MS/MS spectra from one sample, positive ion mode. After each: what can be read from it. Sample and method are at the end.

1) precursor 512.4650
s (above 30% of base peak)	85.028 [C4H5O2+],512.467 [C31H62NO4+ (precursor)]
m (10-30%)	89.060,327.202
w (below 10%)	60.081 [C3H10N+],104.107 [C5H14NO+],105.110,121.102,185.075,453.389
Result: CAR 24:0, C31H61NO4, [M+H]+; acylcarnitine by its class-specific fragments. Elutes at 183 s.

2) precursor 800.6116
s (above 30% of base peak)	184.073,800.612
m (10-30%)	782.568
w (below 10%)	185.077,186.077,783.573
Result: Level 4: C45H87NO8P+. Elutes at 186 s.

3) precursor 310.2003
s (above 30% of base peak)	85.028 [C4H5O2+]
m (10-30%)	79.053 [C6H7+],121.101 [C9H13+]
w (below 10%)	86.096 [C5H12N+],93.034 [C6H5O+],107.085 [C8H11+],149.095 [C10H13O+],225.195,244.070,251.128 [C14H19O4+ loss of C3H9N]
Result: acylcarnitine; CAR 10:3; C17H27NO4; [M+H]+. Elutes at 187 s.

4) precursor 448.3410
s (above 30% of base peak)	60.080 [C3H10N+],85.028 [C4H5O2+],448.342 [C27H46NO4+ (precursor)]
m (10-30%)	57.069,76.039 [C2H6NO2+],95.086 [C7H11+],97.064 [C6H9O+],144.099,145.102,151.146
Result: The ion is C27H46NO4+. Confidence 0.98. Elutes at 197 s.

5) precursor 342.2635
s (above 30% of base peak)	85.028 [C4H5O2+],342.263 [C19H36NO4+ (precursor)]
m (10-30%)	60.081 [C3H10N+],72.082,83.086 [C6H11+],157.053,283.192
w (below 10%)	144.101 [C7H14NO2+],163.075 [C10H11O2+],300.143
Result: The ion is C19H36NO4+. Confidence 1.00. Elutes at 204 s.

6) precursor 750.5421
s (above 30% of base peak)	184.072,361.275,390.273,609.525 [C41H69O3+]
m (10-30%)	44.050 [C2H6N+],362.275,364.264 [C25H34NO+],387.293 [C28H37N+•],610.524,750.541 [C43H77NO7P+ (precursor)]
Result: The ion is C43H77NO7P+. Likely class: Glycerophospholipids. Confidence 1.00. Elutes at 206 s.

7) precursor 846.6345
s (above 30% of base peak)	184.073,846.635 [C50H89NO7P+ (precursor)]
m (10-30%)	788.619
w (below 10%)	86.097,121.049 [C4H9O4+],317.061,787.590
Result: Lipid: PC O-42:7 (C50H88NO7P, [M+H]+). Elutes at 211 s.

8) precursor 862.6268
s (above 30% of base peak)	184.074,862.631 [C50H89NO8P+ (precursor)]
w (below 10%)	124.999 [C2H6O4P+],520.503,521.504,728.571,750.545 [C43H77NO7P+],786.916,844.606,845.616
Result: Lipid: PC 42:6 (C50H88NO8P, [M+H]+). Elutes at 235 s.

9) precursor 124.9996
s (above 30% of base peak)	45.033 [C2H5O+ loss of HPO3],80.973 [H2O3P+ loss of C2H4O],98.984 [H4O4P+ loss of C2H2]
m (10-30%)	69.069,84.043,110.071,124.999 [C2H6O4P+ (precursor)]
Result: The ion is C2H6O4P+. May be an in-source fragment. Confidence 0.99. Elutes at 241 s.

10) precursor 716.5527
s (above 30% of base peak)	184.073,575.501 [C37H67O4+],716.558 [C40H79NO7P+ (precursor)]
w (below 10%)	576.517
Result: Likely formula C40H78NO7P ([M+H]+, ion C40H79NO7P+). Likely class: Glycerophospholipids. Confidence 0.92. Elutes at 250 s.

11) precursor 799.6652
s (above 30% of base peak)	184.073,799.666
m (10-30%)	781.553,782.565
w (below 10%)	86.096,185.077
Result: [M+H]+ of SM 41:2;O2, C46H91N2O6P (rule-based lipid annotation). Sum composition; the individual chains are not resolved. Elutes at 277 s.

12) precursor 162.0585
s (above 30% of base peak)	41.039 [C3H5+],58.064 [C3H8N+],58.995 [C2H3S+]
m (10-30%)	73.008,86.989 [C3H3OS+ loss of C3H9NO],88.040 [C3H6NO2+ loss of C3H6S],99.025,106.063,120.079,134.093
Result: Likely formula C6H11NO2S ([M+H]+, ion C6H12NO2S+). Likely class: Carboxylic acids and derivatives. Confidence 0.91. Elutes at 302 s.
Candidates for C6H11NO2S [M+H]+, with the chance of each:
CC1(C)NC(C(=O)O)CS1 (29%)
2-ethyl-1,3-thiazolidine-4-carboxylic acid, CCC1NC(C(=O)O)CS1 (24%)
6-methylthiomorpholine-3-carboxylic acid, CC1CNC(C(=O)O)CS1 (4%)
something else (43%)

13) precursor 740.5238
s (above 30% of base peak)	599.504 [C39H67O4+],740.520 [C41H75NO8P+ (precursor)]
m (10-30%)	215.142 [C15H19O+],313.274 [C19H37O3+],361.086,363.279,472.293 [C25H45O6P+•],600.503
w (below 10%)	76.075 [C3H10NO+],335.253
Result: Level 3: PE 36:4 | C41H74NO8P | [M+H]+. Elutes at 352 s.

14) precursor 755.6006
s (above 30% of base peak)	184.073
m (10-30%)	614.563 [C37H77NO3P+],755.592
w (below 10%)	86.097 [C5H12N+],104.107 [C5H14NO+],200.133,337.273 [C21H37O3+],362.276,615.564,738.578 [C43H81NO6P+ loss of NH3]
Result: SM 38:3;O2, C43H83N2O6P, [M+H]+; sphingomyelin by its class-specific fragments. Elutes at 354 s.

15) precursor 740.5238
s (above 30% of base peak)	599.505 [C39H67O4+]
m (10-30%)	313.275 [C22H35N+•],363.289 [C23H39O3+],600.504,682.452 [C38H67O8P+•],740.527 [C41H75NO8P+ (precursor)]
w (below 10%)	71.086,362.273,437.412 [C32H53+],681.444 [C38H66O8P+ loss of C3H9N]
Result: Level 3: PE 36:4 | C41H74NO8P | [M+H]+. Elutes at 374 s.

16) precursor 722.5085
s (above 30% of base peak)	359.258 [C23H35O3+],361.276 [C26H35N+•],364.261,722.512 [C41H73NO7P+ (precursor)]
m (10-30%)	44.050 [C2H6N+],55.054 [C4H7+],184.071,287.238 [C20H31O+],581.492 [C39H65O3+],664.456
Result: The ion is C41H73NO7P+. Likely class: Glycerophospholipids. Confidence 0.93. Elutes at 379 s.

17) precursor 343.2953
s (above 30% of base peak)	240.232 [C15H30NO+]
m (10-30%)	45.035,89.060
w (below 10%)	45.046,57.070,58.066,85.029 [C4H5O2+],97.101 [C7H13+],188.065,255.117
Result: The ion is C19H39N2O3+. Likely class: Carboxylic acids and derivatives. Confidence 1.00. Elutes at 394 s.

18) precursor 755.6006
s (above 30% of base peak)	184.074
m (10-30%)	614.523 [C36H73NO4P+],614.559,755.601 [C43H84N2O6P+ (precursor)]
w (below 10%)	86.095,124.998,290.000,571.522,613.562,697.520
Result: sphingomyelin; SM 38:3;O2; C43H83N2O6P; [M+H]+. Sum composition; the individual chains are not resolved. Elutes at 407 s.

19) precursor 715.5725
s (above 30% of base peak)	184.073,575.500
m (10-30%)	698.553,715.574 [C40H80N2O6P+ (precursor)]
w (below 10%)	185.072,313.274 [C19H37O3+],337.275,378.269,380.287,601.522
Result: Level 3: SM 35:2;O2 | C40H79N2O6P | [M+H]+. Elutes at 411 s.

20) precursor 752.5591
s (above 30% of base peak)	361.274 [C23H37O3+],392.291 [C20H43NO4P+],611.539 [C41H71O3+]
m (10-30%)	57.033 [C3H5O+],148.099,203.175,364.257,390.271,694.517 [C40H73NO6P+ loss of C3H6O]
w (below 10%)	85.065 [C5H9O+]
Result: The ion is C43H79NO7P+. Likely class: Glycerophospholipids. Confidence 0.99. Elutes at 419 s.

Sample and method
Organism or sample type: Homo sapiens
Mass spectrometer: 6545 Q-TOF LC/MS
Study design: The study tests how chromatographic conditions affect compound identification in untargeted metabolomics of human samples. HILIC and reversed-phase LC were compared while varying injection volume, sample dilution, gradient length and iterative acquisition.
Sample: dose: 10 uL injection
Data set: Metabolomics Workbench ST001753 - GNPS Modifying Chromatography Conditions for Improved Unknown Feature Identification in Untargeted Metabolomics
Tags: GNPS
